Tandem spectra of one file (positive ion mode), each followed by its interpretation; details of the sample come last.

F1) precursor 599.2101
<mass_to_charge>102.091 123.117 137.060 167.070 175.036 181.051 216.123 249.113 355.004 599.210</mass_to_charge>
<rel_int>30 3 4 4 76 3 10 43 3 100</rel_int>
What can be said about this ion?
Not annotated. Retention time: 115 s.

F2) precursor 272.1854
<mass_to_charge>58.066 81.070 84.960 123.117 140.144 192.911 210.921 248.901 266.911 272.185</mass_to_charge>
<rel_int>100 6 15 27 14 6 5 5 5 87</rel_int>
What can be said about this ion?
Ion C14H26NO4+, likely [M+H]+ of C14H25NO4; structure open. Class: Fatty Acyls. Estimated probability 0.95. Retention time: 99 s.
Peaks:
m/z 58.066 C3H8N+
m/z 81.070 C6H9+
m/z 123.117 C9H15+
m/z 140.144 C9H18N+
m/z 272.185 C14H26NO4+ precursor
Structure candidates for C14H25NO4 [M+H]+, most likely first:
COC(=O)CCC(=O)OC1CC(C)(C)NC(C)(C)C1: 0.25
CC1(C)CC(OC(=O)CCCC(=O)O)CC(C)(C)N1: 0.23
CC(CC(=O)OC1CC(C)(C)NC(C)(C)C1)C(=O)O: 0.04
none of these: 0.48

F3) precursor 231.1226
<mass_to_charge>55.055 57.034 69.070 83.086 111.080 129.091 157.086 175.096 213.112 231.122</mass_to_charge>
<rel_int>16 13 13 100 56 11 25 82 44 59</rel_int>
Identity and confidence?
Ion formula C11H19O5+; adduct and structure open. Estimated probability 0.99. Retention time: 117 s.
Peaks:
m/z 55.055 C4H7+
m/z 57.034 C3H5O+
m/z 69.070 C5H9+
m/z 83.086 C6H11+
m/z 111.080 C7H11O+
m/z 129.091 C7H13O2+
m/z 157.086 C8H13O3+ (C3H6O2 lost)
m/z 175.096 C8H15O4+ (C3H4O lost)
m/z 213.112 C11H17O4+ (H2O lost)
m/z 231.122 C11H19O5+ precursor

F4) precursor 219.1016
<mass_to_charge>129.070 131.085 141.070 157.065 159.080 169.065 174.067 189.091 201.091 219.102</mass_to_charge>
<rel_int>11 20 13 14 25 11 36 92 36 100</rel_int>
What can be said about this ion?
Ion formula C13H15O3+; adduct and structure open. Estimated probability 1.00. Retention time: 135 s.
Peaks:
m/z 129.070 C10H9+ (C3H6O3 lost)
m/z 131.085 C10H11+ (C3H4O3 lost)
m/z 141.070 C11H9+ (C2H6O3 lost)
m/z 157.065 C11H9O+ (C2H6O2 lost)
m/z 159.080 C11H11O+ (C2H4O2 lost)
m/z 169.065 C12H9O+ (CH6O2 lost)
m/z 174.067 C11H10O2+•
m/z 189.091 C12H13O2+ (CH2O lost)
m/z 201.091 C13H13O2+ (H2O lost)
m/z 219.102 C13H15O3+ precursor

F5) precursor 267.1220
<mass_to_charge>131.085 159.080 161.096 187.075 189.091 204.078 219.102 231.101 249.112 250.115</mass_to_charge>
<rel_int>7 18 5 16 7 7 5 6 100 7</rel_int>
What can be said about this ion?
Ion C14H19O5+, likely [M+H]+ of C14H18O5; structure open. Estimated probability 0.94. Retention time: 127 s.
Peaks:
m/z 131.085 C10H11+
m/z 159.080 C11H11O+
m/z 161.096 C11H13O+
m/z 187.075 C12H11O2+ (C2H8O3 lost)
m/z 189.091 C12H13O2+ (C2H6O3 lost)
m/z 219.102 C13H15O3+ (CH4O2 lost)
m/z 231.101 C14H15O3+ (2 H2O lost)
m/z 249.112 C14H17O4+ (H2O lost)

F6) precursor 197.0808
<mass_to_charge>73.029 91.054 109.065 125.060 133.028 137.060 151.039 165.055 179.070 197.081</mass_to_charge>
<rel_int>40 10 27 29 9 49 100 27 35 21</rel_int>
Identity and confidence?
Ion C10H13O4+, likely [M+H]+ of C10H12O4; structure open. Estimated probability 0.94. Retention time: 96 s.
Peaks:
m/z 73.029 C3H5O2+
m/z 91.054 C7H7+
m/z 109.065 C7H9O+ (C3H4O3 lost)
m/z 125.060 C7H9O2+ (C3H4O2 lost)
m/z 133.028 C8H5O2+ (C2H8O2 lost)
m/z 137.060 C8H9O2+ (C2H4O2 lost)
m/z 151.039 C8H7O3+ (C2H6O lost)
m/z 165.055 C9H9O3+ (CH4O lost)
m/z 179.070 C10H11O3+ (H2O lost)
m/z 197.081 C10H13O4+ precursor
Structure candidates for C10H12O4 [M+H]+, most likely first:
beta-Hydroxypropiovanillone, COc1cc(C(=O)CCO)ccc1O: 0.12
none of these: 0.88

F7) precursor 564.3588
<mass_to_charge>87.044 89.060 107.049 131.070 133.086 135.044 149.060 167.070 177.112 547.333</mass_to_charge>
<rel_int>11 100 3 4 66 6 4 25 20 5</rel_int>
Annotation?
Formula C24H50O13, ion [M+NH4]+. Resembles dodecaethylene glycol (OCCOCCOCCOCCOCCOCCOCCOCCOCCOCCOCCOCCO) but not peak for peak; possibly an isomer. Retention time: 125 s.
Peaks:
m/z 87.044 C4H7O2+
m/z 89.060 C4H9O2+
m/z 131.070 C6H11O3+
m/z 133.086 C6H13O3+
m/z 177.112 C8H17O4+
m/z 547.333 C24H51O13+ (NH3 lost)

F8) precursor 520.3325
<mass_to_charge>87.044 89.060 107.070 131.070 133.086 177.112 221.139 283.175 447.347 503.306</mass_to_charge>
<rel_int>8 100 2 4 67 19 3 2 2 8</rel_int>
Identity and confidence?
[M+NH4]+, C22H46O12, OCCOCCOCCOCCOCCOCCOCCOCCOCCOCCOCCO, undecaethylene glycol [level 2]. Retention time: 122 s.
Peaks:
m/z 87.044 C4H7O2+
m/z 89.060 C4H9O2+ (piece *CCOCCO)
m/z 131.070 C6H11O3+
m/z 133.086 C6H13O3+ (piece *CCOCCOCCO)
m/z 177.112 C8H17O4+ (piece *CCOCCOCCOCCO)
m/z 221.139 C10H21O5+ (piece *CCOCCOCCOCCOCCO)
m/z 503.306 C22H47O12+ (NH3 lost)

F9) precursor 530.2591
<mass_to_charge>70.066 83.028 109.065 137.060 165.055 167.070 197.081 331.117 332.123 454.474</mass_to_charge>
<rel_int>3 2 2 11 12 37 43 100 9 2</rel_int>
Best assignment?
Not annotated. Retention time: 109 s.

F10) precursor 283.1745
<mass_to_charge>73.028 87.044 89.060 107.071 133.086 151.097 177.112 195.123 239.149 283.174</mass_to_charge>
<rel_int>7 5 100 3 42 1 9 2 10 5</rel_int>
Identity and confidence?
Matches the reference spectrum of Hexaethylene glycol. Formula C12H26O7, ion [M+H]+, structure OCCOCCOCCOCCOCCOCCO. Retention time: 89 s.
Peaks:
m/z 87.044 C4H7O2+
m/z 89.060 C4H9O2+ (piece *CCOCCO)
m/z 133.086 C6H13O3+ (piece *CCOCCOCCO)
m/z 151.097 C6H15O4+ (piece *OCCOCCOCCO)
m/z 177.112 C8H17O4+ (piece *CCOCCOCCOCCO)
m/z 195.123 C8H19O5+ (piece *OCCOCCOCCOCCO)
m/z 239.149 C10H23O6+ (C2H4O lost)
m/z 283.174 C12H27O7+ precursor

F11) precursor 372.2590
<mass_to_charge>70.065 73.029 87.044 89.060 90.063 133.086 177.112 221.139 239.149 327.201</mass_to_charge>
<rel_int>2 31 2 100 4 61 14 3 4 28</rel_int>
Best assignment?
Ion C16H38NO8+, likely [M+NH4]+ of C16H34O8; structure open. Estimated probability 0.96. Retention time: 100 s.
Peaks:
m/z 73.029 C3H5O2+
m/z 89.060 C4H9O2+
m/z 133.086 C6H13O3+
m/z 177.112 C8H17O4+
m/z 327.201 C14H31O8+ (C2H7N lost)
Structure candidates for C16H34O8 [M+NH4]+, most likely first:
CCOCCOCCOCCOCCOCCOCCOCCO: 0.30
none of these: 0.70

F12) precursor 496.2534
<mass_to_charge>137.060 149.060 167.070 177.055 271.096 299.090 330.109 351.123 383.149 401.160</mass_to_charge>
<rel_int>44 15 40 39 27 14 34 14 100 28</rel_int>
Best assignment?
No confident match or formula. Retention time: 132 s.

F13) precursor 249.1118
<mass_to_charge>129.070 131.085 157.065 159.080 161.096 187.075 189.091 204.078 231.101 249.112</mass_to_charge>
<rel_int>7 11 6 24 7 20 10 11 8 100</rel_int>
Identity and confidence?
Ion formula C14H17O4+; adduct and structure open. Estimated probability 1.00. Retention time: 127 s.
Peaks:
m/z 129.070 C10H9+
m/z 131.085 C10H11+
m/z 157.065 C11H9O+ (C3H8O3 lost)
m/z 159.080 C11H11O+ (C3H6O3 lost)
m/z 161.096 C11H13O+ (C3H4O3 lost)
m/z 187.075 C12H11O2+ (C2H6O2 lost)
m/z 189.091 C12H13O2+ (C2H4O2 lost)
m/z 204.078 C12H12O3+•
m/z 231.101 C14H15O3+ (H2O lost)
m/z 249.112 C14H17O4+ precursor

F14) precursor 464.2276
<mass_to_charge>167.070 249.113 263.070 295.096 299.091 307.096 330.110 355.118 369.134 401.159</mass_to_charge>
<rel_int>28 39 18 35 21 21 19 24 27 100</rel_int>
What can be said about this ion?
Unknown. Retention time: 132 s.

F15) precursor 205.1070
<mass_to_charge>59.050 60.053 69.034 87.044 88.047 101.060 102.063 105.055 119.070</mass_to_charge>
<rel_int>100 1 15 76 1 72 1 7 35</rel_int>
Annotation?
Ion C9H17O5+, likely [M+H]+ of C9H16O5; structure open. Estimated probability 0.98. Retention time: 123 s.
Peaks:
m/z 59.050 C3H7O+
m/z 69.034 C4H5O+
m/z 87.044 C4H7O2+
m/z 101.060 C5H9O2+
m/z 105.055 C4H9O3+
m/z 119.070 C5H11O3+ (C4H6O2 lost)
Structure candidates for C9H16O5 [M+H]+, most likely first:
[(2R)-4-methoxy-4-oxobutan-2-yl] (3R)-3-hydroxybutanoate, COC(=O)CC(C)OC(=O)CC(C)O (in silico): 0.11
none of these: 0.89

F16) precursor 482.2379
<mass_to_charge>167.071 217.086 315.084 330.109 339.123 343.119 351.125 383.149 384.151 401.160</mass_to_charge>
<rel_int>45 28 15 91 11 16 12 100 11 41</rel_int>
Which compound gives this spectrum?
No confident match or formula. Retention time: 106 s.

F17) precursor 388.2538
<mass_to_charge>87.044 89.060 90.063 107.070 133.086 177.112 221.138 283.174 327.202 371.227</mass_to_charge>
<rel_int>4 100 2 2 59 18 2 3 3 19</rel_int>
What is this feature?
Best structure, with high confidence: Octaethylene glycol, OCCOCCOCCOCCOCCOCCOCCOCCO (C16H34O9, [M+NH4]+). Estimated probability 0.91. Retention time: 105 s.
Peaks:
m/z 87.044 C4H7O2+
m/z 89.060 C4H9O2+ (piece *CCOCCO)
m/z 133.086 C6H13O3+ (piece *CCOCCOCCO)
m/z 177.112 C8H17O4+ (piece *CCOCCOCCOCCO)
m/z 371.227 C16H35O9+ (NH3 lost)
Structure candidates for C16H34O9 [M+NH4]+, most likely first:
Octaethylene glycol, OCCOCCOCCOCCOCCOCCOCCOCCO: 0.91
none of these: 0.09

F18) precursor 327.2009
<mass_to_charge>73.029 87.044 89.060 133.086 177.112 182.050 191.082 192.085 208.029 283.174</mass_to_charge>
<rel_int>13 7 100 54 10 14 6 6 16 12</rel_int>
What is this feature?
[M+H]+ of C14H30O8: heptaethylene glycol, OCCOCCOCCOCCOCCOCCOCCO, or an isomer much like it. Class: Organooxygen compounds. Estimated probability 0.92. Retention time: 107 s.
Peaks:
m/z 73.029 C3H5O2+
m/z 87.044 C4H7O2+
m/z 89.060 C4H9O2+
m/z 133.086 C6H13O3+
m/z 177.112 C8H17O4+
m/z 283.174 C12H27O7+ (C2H4O lost)
Structure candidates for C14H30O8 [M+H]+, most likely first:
heptaethylene glycol, OCCOCCOCCOCCOCCOCCOCCO: 0.47
none of these: 0.53

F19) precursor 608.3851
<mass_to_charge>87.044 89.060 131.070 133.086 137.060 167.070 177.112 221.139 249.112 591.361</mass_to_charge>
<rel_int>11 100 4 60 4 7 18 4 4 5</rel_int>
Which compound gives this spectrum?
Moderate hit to HO-PEG13-OH, OCCOCCOCCOCCOCCOCCOCCOCCOCCOCCOCCOCCOCCO; C26H54O14 as [M+NH4]+. The formula is firmer than the structure. Retention time: 129 s.
Peaks:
m/z 87.044 C4H7O2+
m/z 89.060 C4H9O2+
m/z 133.086 C6H13O3+
m/z 177.112 C8H17O4+
m/z 221.139 C10H21O5+

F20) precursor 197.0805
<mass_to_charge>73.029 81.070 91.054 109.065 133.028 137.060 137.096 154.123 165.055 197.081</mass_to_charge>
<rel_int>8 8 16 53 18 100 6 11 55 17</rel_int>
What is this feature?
Ion formula C10H13O4+; adduct and structure open. Estimated probability 1.00. Retention time: 124 s.
Peaks:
m/z 73.029 C3H5O2+
m/z 81.070 C6H9+
m/z 91.054 C7H7+
m/z 109.065 C7H9O+ (C3H4O3 lost)
m/z 133.028 C8H5O2+ (C2H8O2 lost)
m/z 137.060 C8H9O2+ (C2H4O2 lost)
m/z 165.055 C9H9O3+ (CH4O lost)
m/z 197.081 C10H13O4+ precursor

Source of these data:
Source given for the study: environmental samples
Acquired on: Q Exactive
Preparation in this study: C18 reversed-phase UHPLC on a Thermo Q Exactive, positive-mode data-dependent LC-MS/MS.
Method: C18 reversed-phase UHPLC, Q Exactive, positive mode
Dataset: EMP 500 Metabolomics
Tags: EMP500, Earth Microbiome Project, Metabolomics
